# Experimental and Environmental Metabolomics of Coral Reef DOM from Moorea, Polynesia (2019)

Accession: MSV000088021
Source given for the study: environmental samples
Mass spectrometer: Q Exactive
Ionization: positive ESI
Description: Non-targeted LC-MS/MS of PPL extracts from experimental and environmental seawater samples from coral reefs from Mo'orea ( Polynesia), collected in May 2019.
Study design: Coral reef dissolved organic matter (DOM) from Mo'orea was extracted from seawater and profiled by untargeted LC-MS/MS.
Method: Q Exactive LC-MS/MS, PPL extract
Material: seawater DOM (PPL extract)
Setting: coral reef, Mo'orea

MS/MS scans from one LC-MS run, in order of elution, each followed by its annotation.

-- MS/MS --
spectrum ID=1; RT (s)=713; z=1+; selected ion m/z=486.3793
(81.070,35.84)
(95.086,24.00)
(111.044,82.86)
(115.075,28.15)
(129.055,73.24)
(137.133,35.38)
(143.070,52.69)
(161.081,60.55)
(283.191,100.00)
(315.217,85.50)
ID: Ion formula probably C27H52NO6+.
Fragment ions: 81.070 C6H9+; 95.086 C7H11+; 111.044 C6H7O2+; 115.075 C6H11O2+; 129.055 C6H9O3+; 137.133 C10H17+; 143.070 C7H11O3+; 161.081 C7H13O4+; 283.191 C16H27O4+; 315.217 C17H31O5+

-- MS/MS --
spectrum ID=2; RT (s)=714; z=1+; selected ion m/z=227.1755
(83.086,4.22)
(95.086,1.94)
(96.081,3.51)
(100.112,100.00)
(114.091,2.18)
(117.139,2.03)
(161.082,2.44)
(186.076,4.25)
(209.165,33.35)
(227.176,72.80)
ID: Ion formula C12H23N2O2+; adduct and structure open.
Fragment ions: 83.086 C6H11+; 100.112 C6H14N+; 209.165 C12H21N2O+; 227.176 precursor

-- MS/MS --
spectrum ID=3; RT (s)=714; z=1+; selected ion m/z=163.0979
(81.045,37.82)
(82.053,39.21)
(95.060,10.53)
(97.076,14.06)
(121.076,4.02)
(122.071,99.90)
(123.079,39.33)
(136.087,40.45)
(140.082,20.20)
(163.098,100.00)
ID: Ion formula C8H11N4+; adduct and structure open.
Fragment ions: 81.045 C4H5N2+; 95.060 C5H7N2+; 97.076 C5H9N2+; 121.076 C7H9N2+; 122.071 C6H8N3+; 123.079 C6H9N3+•; 136.087 C7H10N3+; 163.098 precursor
